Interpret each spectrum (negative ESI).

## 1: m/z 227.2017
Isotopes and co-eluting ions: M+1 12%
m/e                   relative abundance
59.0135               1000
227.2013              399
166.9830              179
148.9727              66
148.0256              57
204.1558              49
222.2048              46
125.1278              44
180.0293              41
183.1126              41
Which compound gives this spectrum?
C14H27O2-; most likely C14H28O2 as [M-H]-. No structure assigned. Class: Fatty Acyls. Confidence 0.93. Elutes at 12.6 min. Collision energy 35.
Peak assignments: 227.2013 C14H27O2- (precursor) | 59.0135 C2H3O2- (C12H24 lost)
Structure candidates for C14H28O2 [M-H]-, most likely first: Dodecyl acetate, CCCCCCCCCCCCOC(C)=O (0.11) | Myristic acid, CCCCCCCCCCCCCC(=O)O (0.10) | other (0.79)

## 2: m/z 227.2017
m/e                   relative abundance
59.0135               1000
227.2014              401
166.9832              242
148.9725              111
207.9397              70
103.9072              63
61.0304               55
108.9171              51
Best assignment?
C14H27O2-; most likely C14H28O2 as [M-H]-. No structure assigned. Class: Fatty Acyls. Confidence 0.93. Elutes at 12.6 min. Collision energy 35.
Peak assignments: 227.2014 C14H27O2- (precursor) | 59.0135 C2H3O2- (C12H24 lost)
Structure candidates for C14H28O2 [M-H]-, most likely first: Dodecyl acetate, CCCCCCCCCCCCOC(C)=O (0.11) | Myristic acid, CCCCCCCCCCCCCC(=O)O (0.10) | other (0.79)

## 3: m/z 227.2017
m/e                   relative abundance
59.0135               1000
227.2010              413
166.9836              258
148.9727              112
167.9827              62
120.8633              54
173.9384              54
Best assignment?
C14H27O2-; most likely C14H28O2 as [M-H]-. No structure assigned. Class: Fatty Acyls. Confidence 0.94. Elutes at 12.7 min. Collision energy 35.
Peak assignments: 227.2010 C14H27O2- (precursor) | 59.0135 C2H3O2- (C12H24 lost)
Structure candidates for C14H28O2 [M-H]-, most likely first: Dodecyl acetate, CCCCCCCCCCCCOC(C)=O (0.11) | Myristic acid, CCCCCCCCCCCCCC(=O)O (0.10) | other (0.79)

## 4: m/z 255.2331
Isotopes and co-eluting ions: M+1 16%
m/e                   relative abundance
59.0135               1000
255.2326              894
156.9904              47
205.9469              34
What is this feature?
Ion formula C16H31O2-; adduct and structure open. Confidence 0.97. Elutes at 12.9 min. Collision energy 35.
Peak assignments: 255.2326 C16H31O2- (precursor) | 59.0135 C2H3O2- (C14H28 lost)
Structure candidates for C16H32O2 [M-H]-, most likely first: tetradecan-2-yl acetate, CCCCCCCCCCCCC(C)OC(C)=O (0.09) | tetradecan-6-yl acetate, CCCCCCCCC(CCCCC)OC(C)=O (0.07) | Tetradecyl acetate, CCCCCCCCCCCCCCOC(C)=O (0.06) | tetradecan-7-yl acetate, CCCCCCCC(CCCCCC)OC(C)=O (0.06) | other (0.72)

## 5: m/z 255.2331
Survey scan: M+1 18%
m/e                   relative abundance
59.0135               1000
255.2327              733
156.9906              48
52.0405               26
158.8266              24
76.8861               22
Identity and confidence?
C16H31O2-; most likely C16H32O2 as [M-H]-. No structure assigned. Class: Fatty Acyls. Confidence 0.94. Elutes at 12.7 min. Collision energy 35.
Peak assignments: 255.2327 C16H31O2- (precursor) | 59.0135 C2H3O2- (C14H28 lost)
Structure candidates for C16H32O2 [M-H]-, most likely first: Palmitic acid, CCCCCCCCCCCCCCCC(=O)O (0.30) | Tetradecyl acetate, CCCCCCCCCCCCCCOC(C)=O (0.07) | other (0.63)

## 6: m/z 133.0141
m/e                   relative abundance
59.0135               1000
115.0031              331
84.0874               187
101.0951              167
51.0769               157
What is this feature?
Ion formula C4H5O5-; adduct and structure open. Confidence 1.00. Elutes at 12.8 min. Collision energy 35.
Peak assignments: 115.0031 C4H3O4- (H2O lost) | 59.0135 C2H3O2- (C2H2O3 lost)

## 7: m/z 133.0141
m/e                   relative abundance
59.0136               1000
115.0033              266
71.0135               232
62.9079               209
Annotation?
Ion formula C4H5O5-; adduct and structure open. Confidence 1.00. Elutes at 12.7 min. Collision energy 35.
Peak assignments: 115.0033 C4H3O4- (H2O lost) | 71.0135 C3H3O2- (CH2O3 lost) | 59.0136 C2H3O2- (C2H2O3 lost)

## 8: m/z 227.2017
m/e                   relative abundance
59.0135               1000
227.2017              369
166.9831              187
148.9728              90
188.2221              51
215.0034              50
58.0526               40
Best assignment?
C14H27O2-; most likely C14H28O2 as [M-H]-. No structure assigned. Class: Fatty Acyls. Confidence 0.94. Elutes at 12.8 min. Collision energy 35.
Peak assignments: 227.2017 C14H27O2- (precursor) | 59.0135 C2H3O2- (C12H24 lost)
Structure candidates for C14H28O2 [M-H]-, most likely first: Dodecyl acetate, CCCCCCCCCCCCOC(C)=O (0.11) | Myristic acid, CCCCCCCCCCCCCC(=O)O (0.10) | other (0.79)

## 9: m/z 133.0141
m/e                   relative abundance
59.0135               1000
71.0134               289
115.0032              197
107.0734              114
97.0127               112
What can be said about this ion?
Ion formula C4H5O5-; adduct and structure open. Confidence 1.00. Elutes at 12.6 min. Collision energy 35.
Peak assignments: 115.0032 C4H3O4- (H2O lost) | 71.0134 C3H3O2- (CH2O3 lost) | 59.0135 C2H3O2- (C2H2O3 lost)

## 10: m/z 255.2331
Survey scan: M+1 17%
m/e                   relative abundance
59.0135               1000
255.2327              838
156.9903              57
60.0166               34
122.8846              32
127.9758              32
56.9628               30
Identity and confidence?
C16H31O2-; most likely C16H32O2 as [M-H]-. No structure assigned. Class: Fatty Acyls. Confidence 0.94. Elutes at 12.3 min. Collision energy 35.
Peak assignments: 255.2327 C16H31O2- (precursor) | 59.0135 C2H3O2- (C14H28 lost)
Structure candidates for C16H32O2 [M-H]-, most likely first: Palmitic acid, CCCCCCCCCCCCCCCC(=O)O (0.30) | Tetradecyl acetate, CCCCCCCCCCCCCCOC(C)=O (0.07) | other (0.63)

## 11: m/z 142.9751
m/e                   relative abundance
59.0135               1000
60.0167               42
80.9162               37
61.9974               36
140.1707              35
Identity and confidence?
Ion formula C2H4ClO5-; adduct and structure open. Another ion of the same compound would help confirm this. Confidence 0.90. Elutes at 12.5 min. Collision energy 35.

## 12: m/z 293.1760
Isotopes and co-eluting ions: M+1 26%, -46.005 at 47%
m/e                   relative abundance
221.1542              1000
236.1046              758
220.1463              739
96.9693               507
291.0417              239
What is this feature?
Ion formula C17H25O4-; adduct and structure open. Confidence 1.00. Elutes at 12.7 min. Collision energy 35.
Peak assignments: 236.1046 C13H16O4-• | 221.1542 C14H21O2- (C3H4O2 lost) | 220.1463 C14H20O2-•

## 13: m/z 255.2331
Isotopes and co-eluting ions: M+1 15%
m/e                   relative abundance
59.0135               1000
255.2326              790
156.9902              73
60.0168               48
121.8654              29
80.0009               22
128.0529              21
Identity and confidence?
C16H31O2-; most likely C16H32O2 as [M-H]-. No structure assigned. Class: Fatty Acyls. Confidence 0.94. Elutes at 12.5 min. Collision energy 35.
Peak assignments: 255.2326 C16H31O2- (precursor) | 59.0135 C2H3O2- (C14H28 lost)
Structure candidates for C16H32O2 [M-H]-, most likely first: Palmitic acid, CCCCCCCCCCCCCCCC(=O)O (0.30) | Tetradecyl acetate, CCCCCCCCCCCCCCOC(C)=O (0.07) | other (0.63)

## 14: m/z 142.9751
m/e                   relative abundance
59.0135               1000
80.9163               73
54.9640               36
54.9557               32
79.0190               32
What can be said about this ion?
Ion formula C2H4ClO5-; adduct and structure open. Another ion of the same compound would help confirm this. Confidence 0.90. Elutes at 12.6 min. Collision energy 35.

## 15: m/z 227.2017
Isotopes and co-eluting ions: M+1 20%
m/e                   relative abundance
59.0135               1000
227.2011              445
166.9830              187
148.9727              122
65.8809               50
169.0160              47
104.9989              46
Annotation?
C14H27O2-; most likely C14H28O2 as [M-H]-. No structure assigned. Class: Fatty Acyls. Confidence 0.94. Elutes at 12.3 min. Collision energy 35.
Peak assignments: 227.2011 C14H27O2- (precursor) | 59.0135 C2H3O2- (C12H24 lost)
Structure candidates for C14H28O2 [M-H]-, most likely first: Dodecyl acetate, CCCCCCCCCCCCOC(C)=O (0.11) | Myristic acid, CCCCCCCCCCCCCC(=O)O (0.10) | other (0.79)

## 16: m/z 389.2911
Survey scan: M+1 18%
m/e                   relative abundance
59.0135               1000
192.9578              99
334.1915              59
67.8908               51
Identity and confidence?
Ion formula C21H41O6-; adduct and structure open. Confidence 0.96. Elutes at 12.6 min. Collision energy 35.
Peak assignments: 59.0135 C2H3O2-

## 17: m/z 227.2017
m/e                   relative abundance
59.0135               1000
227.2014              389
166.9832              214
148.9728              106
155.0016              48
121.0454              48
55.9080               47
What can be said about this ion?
C14H27O2-; most likely C14H28O2 as [M-H]-. No structure assigned. Class: Fatty Acyls. Confidence 0.94. Elutes at 12.4 min. Collision energy 35.
Peak assignments: 227.2014 C14H27O2- (precursor) | 59.0135 C2H3O2- (C12H24 lost)
Structure candidates for C14H28O2 [M-H]-, most likely first: Dodecyl acetate, CCCCCCCCCCCCOC(C)=O (0.11) | Myristic acid, CCCCCCCCCCCCCC(=O)O (0.10) | other (0.79)

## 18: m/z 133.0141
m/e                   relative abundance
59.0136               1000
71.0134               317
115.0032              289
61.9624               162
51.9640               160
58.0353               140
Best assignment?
Ion formula C4H5O5-; adduct and structure open. Confidence 1.00. Elutes at 12.3 min. Collision energy 35.
Peak assignments: 115.0032 C4H3O4- (H2O lost) | 71.0134 C3H3O2- (CH2O3 lost) | 59.0136 C2H3O2- (C2H2O3 lost)

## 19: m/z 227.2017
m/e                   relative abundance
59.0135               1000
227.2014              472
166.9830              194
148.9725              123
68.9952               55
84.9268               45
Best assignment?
C14H27O2-; most likely C14H28O2 as [M-H]-. No structure assigned. Class: Fatty Acyls. Confidence 0.94. Elutes at 12.5 min. Collision energy 35.
Peak assignments: 227.2014 C14H27O2- (precursor) | 59.0135 C2H3O2- (C12H24 lost)
Structure candidates for C14H28O2 [M-H]-, most likely first: Dodecyl acetate, CCCCCCCCCCCCOC(C)=O (0.11) | Myristic acid, CCCCCCCCCCCCCC(=O)O (0.10) | other (0.79)

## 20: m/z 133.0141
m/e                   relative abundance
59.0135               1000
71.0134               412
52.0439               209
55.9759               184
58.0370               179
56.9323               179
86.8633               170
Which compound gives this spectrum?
Ion formula C4H5O5-; adduct and structure open. Confidence 1.00. Elutes at 12.5 min. Collision energy 35.
Peak assignments: 71.0134 C3H3O2- (CH2O3 lost) | 59.0135 C2H3O2- (C2H2O3 lost)

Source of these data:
Sample origin: Vibrio cholerae
Instrument: Thermo Fusion Orbitrap
Study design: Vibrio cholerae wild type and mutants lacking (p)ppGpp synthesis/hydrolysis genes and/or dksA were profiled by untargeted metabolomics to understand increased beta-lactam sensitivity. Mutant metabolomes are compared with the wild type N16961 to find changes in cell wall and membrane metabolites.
Run details: method: hilic neg; material: bacterial cells; strain: N16961 background; factor: mutanat; sample source: Bacterial origin
Data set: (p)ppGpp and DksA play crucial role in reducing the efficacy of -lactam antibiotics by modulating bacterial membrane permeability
